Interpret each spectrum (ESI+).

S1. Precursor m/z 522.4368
[447.3489,769] [372.2456,573] [346.9745,1992] [344.9789,539] [330.9833,774] [303.1409,569] [212.7607,572] [145.1226,10000][C8H17O2+] [92.0701,471][C3H10NO2+]
-> The ion is C28H60NO7+. This ion alone may not settle the call. Eluted at 395 s.

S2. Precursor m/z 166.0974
[166.0975,5044][precursor] [149.0717,1011][C8H9N2O+ (loss of NH3)] [125.0823,786] [125.0711,1035][C6H9N2O+ (loss of C2H3N)] [124.0871,10000][C6H10N3+ (loss of C2H2O)] [84.0446,446][C4H6NO+ (loss of C4H6N2)]
-> C8H12N3O+; most likely C8H11N3O as [M+H]+. No structure assigned. Eluted at 400 s.
Ranked candidates for C8H11N3O [M+H]+: N-(2,5-dimethylpyrimidin-4-yl)acetamide, CC(=O)Nc1nc(C)ncc1C (in silico): 0.09; CC(=O)Nc1cnc(C)nc1C (in silico): 0.04; CC(=O)Nc1nc(C)cnc1C (in silico): 0.04; none of these: 0.83

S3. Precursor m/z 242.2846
[242.2845,10000][precursor] [107.8711,64] [96.0438,59] [85.1013,342][C6H13+ (loss of C10H23N)]
-> The ion is C16H36N+. Likely class: Organonitrogen compounds. Eluted at 483 s.

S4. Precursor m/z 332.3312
[332.3315,10000][precursor] [240.2692,2642][C16H34N+ (loss of C7H8)] [225.8825,250] [179.1704,273] [149.0603,1680] [100.9613,211] [91.0544,3530][C7H7+]
-> The ion is C23H42N+. Eluted at 467 s.

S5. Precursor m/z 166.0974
[166.0974,4868][precursor] [149.0822,369] [125.0823,1521] [125.0711,1155][C6H9N2O+ (loss of C2H3N)] [124.0871,10000][C6H10N3+ (loss of C2H2O)] [83.0608,330]
-> C8H12N3O+; most likely C8H11N3O as [M+H]+. No structure assigned. Eluted at 445 s.
Ranked candidates for C8H11N3O [M+H]+: N-(2,5-dimethylpyrimidin-4-yl)acetamide, CC(=O)Nc1nc(C)ncc1C (in silico): 0.09; CC(=O)Nc1cnc(C)nc1C (in silico): 0.04; CC(=O)Nc1nc(C)cnc1C (in silico): 0.04; none of these: 0.83

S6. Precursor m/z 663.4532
[663.4523,931][precursor] [607.3925,3459][C38H56O4P+ (loss of C4H8)] [551.3290,5449][C34H48O4P+ (loss of C8H16)] [495.2661,10000][C30H40O4P+ (loss of C12H24)] [439.2036,6333][C26H32O4P+] [383.1410,3906][C22H24O4P+] [327.0785,1814]
-> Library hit: Tris(2,4-di-tert-butylphenyl)phosphate; C42H63O4P; [M+H]+; c1(C(C)(C)C)ccc(OP(=O)(Oc2ccc(C(C)(C)C)cc2C(C)(C)C)Oc2ccc(C(C)(C)C)cc2C(C)(C)C)c(C(C)(C)C)c1. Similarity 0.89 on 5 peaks. Eluted at 446 s.

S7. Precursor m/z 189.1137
[189.1137,10000][precursor] [172.0870,925][C10H10N3+ (loss of NH3)] [165.9629,223] [161.1075,132] [149.0714,140] [148.0871,2617][C8H10N3+ (loss of C2H3N)] [147.9315,186] [147.0918,208][C9H11N2+ (loss of CH2N2)] [143.9809,105] [137.9679,94] [136.9602,215] [121.9728,779] [120.9650,511] [119.9573,251] [118.9494,326] [107.0605,1614][C6H7N2+ (loss of C4H6N2)] [106.9048,231]
-> The ion is C10H13N4+. Eluted at 484 s.

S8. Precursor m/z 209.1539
[209.1546,7949][precursor] [192.1486,516] [191.1434,2664][C13H19O+ (loss of H2O)] [173.1329,6060][C13H17+ (loss of 2 H2O)] [163.1483,2217][C12H19+ (loss of CH2O2)] [163.1123,812][C11H15O+ (loss of C2H6O)] [150.1022,3291] [150.0662,1901] [149.1326,3035][C11H17+ (loss of C2H4O2)] [149.0963,1050][C10H13O+ (loss of C3H8O)] [147.1172,1942][C11H15+ (loss of C2H6O2)] [145.1011,748][C11H13+ (loss of C2H8O2)] [135.1166,537][C10H15+ (loss of C3H6O2)] [133.1015,925][C10H13+ (loss of C3H8O2)] [131.0856,3650][C10H11+ (loss of C3H10O2)] [121.1014,1023][C9H13+ (loss of C4H8O2)] [114.0915,2374] [111.0807,540][C7H11O+ (loss of C6H10O)] [109.1015,2323][C8H13+ (loss of C5H8O2)] [107.0856,3569][C8H11+ (loss of C5H10O2)] [97.0648,2096][C6H9O+ (loss of C7H12O)] [95.0857,9399][C7H11+ (loss of C6H10O2)] [95.0492,571][C6H7O+ (loss of C7H14O)] [94.0776,512] [93.0700,2937][C7H9+ (loss of C6H12O2)] [83.0856,817][C6H11+ (loss of C7H10O2)] [81.0702,10000][C6H9+ (loss of C7H12O2)] [79.0545,1719][C6H7+ (loss of C7H14O2)]
-> The ion is C13H21O2+. Eluted at 399 s.

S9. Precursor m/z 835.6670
[835.6680,4072][precursor] [776.5938,8716][C44H84NNaO6P+ (loss of C3H9N)] [652.6015,10000] [612.6074,455] [146.9819,3506][C2H5NaO4P+] [86.0966,4294][C5H12N+]
-> [M+Na]+ of SM 42:2;O2, C47H93N2O6P. Eluted at 485 s.

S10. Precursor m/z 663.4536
[663.4501,952][precursor] [607.3888,3184][C38H56O4P+ (loss of C4H8)] [551.3292,5171][C34H48O4P+ (loss of C8H16)] [495.2664,10000][C30H40O4P+ (loss of C12H24)] [439.2520,344] [439.2026,4834][C26H32O4P+] [383.1418,3564][C22H24O4P+] [327.0778,1727]
-> Level 2: Tris(2,4-di-tert-butylphenyl)phosphate | C42H63O4P | [M+H]+ | CC(C)(C)c1ccc(OP(=O)(Oc2ccc(C(C)(C)C)cc2C(C)(C)C)Oc2ccc(C(C)(C)C)cc2C(C)(C)C)c(C(C)(C)C)c1. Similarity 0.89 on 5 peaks. Eluted at 422 s.

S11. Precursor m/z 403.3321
[403.3320,1356][precursor] [282.2803,1426][C18H36NO+ (loss of C7H7NO)] [281.2948,2888][C18H37N2+ (loss of C7H6O2)] [165.1025,3997][C9H13N2O+] [148.0758,10000][C9H10NO+] [147.0918,1824][C9H11N2+] [105.0335,966][C7H5O+]
-> C25H43N2O2+; most likely C25H42N2O2 as [M+H]+. No structure assigned. Likely class: Benzene and substituted derivatives. Eluted at 399 s.

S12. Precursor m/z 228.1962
[228.1959,2301][precursor] [211.1700,1730][C13H23O2+ (loss of NH3)] [193.1590,4734][C13H21O+ (loss of H2O + NH3)] [175.1484,9424][C13H19+ (loss of 2 H2O + NH3)] [163.9653,773] [151.1483,1427][C11H19+ (loss of C2H7NO2)] [151.1117,499][C10H15O+ (loss of C3H11NO)] [149.1326,930][C11H17+ (loss of C2H9NO2)] [147.1168,1416][C11H15+ (loss of C2H11NO2)] [137.0964,1140] [135.1168,1000][C10H15+ (loss of C3H11NO2)] [133.1012,2708][C10H13+ (loss of C3H13NO2)] [123.1170,804][C9H15+ (loss of C4H11NO2)] [123.0805,710][C8H11O+ (loss of C5H15NO)] [121.1013,568][C9H13+ (loss of C4H13NO2)] [119.0857,2108][C9H11+ (loss of C4H15NO2)] [111.1171,513][C8H15+ (loss of C5H11NO2)] [111.0807,1027][C7H11O+ (loss of C6H15NO)] [109.1013,7192][C8H13+ (loss of C5H13NO2)] [107.0857,846][C8H11+ (loss of C5H15NO2)] [105.0702,648][C8H9+ (loss of C5H17NO2)] [97.1013,3369][C7H13+ (loss of C6H13NO2)] [97.0649,834][C6H9O+ (loss of C7H17NO)] [95.0856,10000][C7H11+ (loss of C6H15NO2)] [93.0703,1030][C7H9+ (loss of C6H17NO2)] [85.0649,657][C5H9O+ (loss of C8H17NO)] [83.0857,4023][C6H11+ (loss of C7H15NO2)] [81.0701,3801][C6H9+ (loss of C7H17NO2)]
-> The ion is C13H26NO2+. Likely class: Fatty Acyls. Eluted at 396 s.

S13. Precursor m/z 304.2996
[304.2997,10000][precursor] [266.2806,126] [212.2377,2360][C14H30N+ (loss of C7H8)] [91.9241,148] [91.0544,4077][C7H7+]
-> The ion is C21H38N+. Likely class: Benzene and substituted derivatives. Eluted at 474 s.

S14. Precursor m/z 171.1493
[171.1495,10000][precursor] [100.1123,4058][C6H14N+ (loss of C3H5NO)] [89.0711,5518][C3H9N2O+ (loss of C6H10)] [83.0857,896][C6H11+ (loss of C3H8N2O)]
-> C9H19N2O+; most likely C9H18N2O as [M+H]+. No structure assigned. Eluted at 415 s.
Ranked candidates for C9H18N2O [M+H]+: 1-Cyclohexyl-3-ethylurea, CCNC(=O)NC1CCCCC1: 0.24; 2-amino-N-cyclohexylpropanamide, CC(N)C(=O)NC1CCCCC1: 0.07; none of these: 0.69

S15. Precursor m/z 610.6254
[565.5674,5879][C36H73N2O2+ (loss of C2H7N)] [327.3373,2490][C20H43N2O+] [310.3101,10000][C20H40NO+] [309.3260,3491][C20H41N2+] [299.3054,2281][C18H39N2O+] [282.2790,9951][C18H36NO+] [281.2951,3625][C18H37N2+]
-> The ion is C38H80N3O2+. This ion alone may not settle the call. Eluted at 442 s.

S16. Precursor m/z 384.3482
[368.8026,588] [341.2190,508] [338.3422,10000][C22H44NO+ (loss of CH2O2)] [325.3955,467] [321.3165,3328][C22H41O+ (loss of CH5NO2)] [303.3047,2690][C22H39+ (loss of CH7NO3)] [190.1679,451] [177.1463,475] [163.1488,1703][C12H19+] [135.1170,2186][C10H15+] [128.1073,478][C7H14NO+] [125.0967,596][C8H13O+] [121.1014,773][C9H13+] [111.1170,949][C8H15+] [109.1016,892][C8H13+] [100.0760,435][C5H10NO+] [97.1013,2771][C7H13+] [95.0857,2037][C7H11+] [88.8638,446] [85.1014,488][C6H13+] [83.0858,2074][C6H11+] [81.0702,989][C6H9+]
-> C23H46NO3+; most likely C23H45NO3 as [M+H]+. No structure assigned. Eluted at 408 s.
Ranked candidates for C23H45NO3 [M+H]+: 23-amino-23-oxotricosanoic acid, NC(=O)CCCCCCCCCCCCCCCCCCCCCC(=O)O: 0.14; none of these: 0.86

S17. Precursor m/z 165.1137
[165.1138,10000][precursor] [148.0871,3835][C8H10N3+ (loss of NH3)] [147.0920,217] [124.0871,2032][C6H10N3+ (loss of C2H3N)] [123.0920,354][C7H11N2+ (loss of CH2N2)] [107.0601,391][C6H7N2+ (loss of C2H6N2)] [83.0606,5303][C4H7N2+ (loss of C4H6N2)]
-> The ion is C8H13N4+. Eluted at 447 s.

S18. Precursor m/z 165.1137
[165.1138,10000][precursor] [148.0870,3862][C8H10N3+ (loss of NH3)] [124.0870,1512][C6H10N3+ (loss of C2H3N)] [123.0917,359][C7H11N2+ (loss of CH2N2)] [107.0605,319][C6H7N2+ (loss of C2H6N2)] [83.0606,4983][C4H7N2+ (loss of C4H6N2)]
-> The ion is C8H13N4+. Eluted at 476 s.

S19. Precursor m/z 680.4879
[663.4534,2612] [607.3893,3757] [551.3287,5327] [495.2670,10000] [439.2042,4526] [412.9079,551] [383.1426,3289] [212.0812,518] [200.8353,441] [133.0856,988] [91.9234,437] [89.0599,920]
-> Unassigned. Eluted at 425 s.

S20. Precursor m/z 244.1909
[244.1922,1569][precursor] [227.1650,500][C13H23O3+ (loss of NH3)] [226.1804,2903][C13H24NO2+ (loss of H2O)] [198.1853,1124][C12H24NO+ (loss of CH2O2)] [181.1589,8154][C12H21O+ (loss of CH5NO2)] [180.1750,1201][C12H22N+ (loss of CH2O2 + H2O)] [173.1336,471][C13H17+ (loss of H9NO3)] [163.1485,10000][C12H19+ (loss of CH7NO3)] [139.1123,399] [135.1171,914][C10H15+ (loss of C3H11NO3)] [131.0856,1005][C10H11+ (loss of C3H15NO3)] [125.0963,766][C8H13O+ (loss of C5H13NO2)] [123.1168,455][C9H15+ (loss of C4H11NO3)] [121.1013,3005][C9H13+ (loss of C4H13NO3)] [114.0916,415][C6H12NO+ (loss of C7H14O2)] [111.1173,470][C8H15+ (loss of C5H11NO3)] [111.0805,1367][C7H11O+ (loss of C6H15NO2)] [109.1013,848][C8H13+ (loss of C5H13NO3)] [107.0856,3547][C8H11+ (loss of C5H15NO3)] [99.0807,743][C6H11O+ (loss of C7H15NO2)] [97.1014,4648][C7H13+ (loss of C6H13NO3)] [97.0648,1425][C6H9O+ (loss of C7H17NO2)] [95.0857,4199][C7H11+ (loss of C6H15NO3)] [93.0701,2341][C7H9+ (loss of C6H17NO3)] [91.0546,498][C7H7+ (loss of C6H19NO3)] [83.0858,5767][C6H11+ (loss of C7H15NO3)] [81.0702,5864][C6H9+ (loss of C7H17NO3)] [79.0546,1312][C6H7+ (loss of C7H19NO3)]
-> The ion is C13H26NO3+. Eluted at 399 s.

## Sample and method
MS platform: Q-Exactive
Run type: blank
Method: Q-Exactive LC-MS/MS
Project: DOM Scripps Pier - 02162016
Accession: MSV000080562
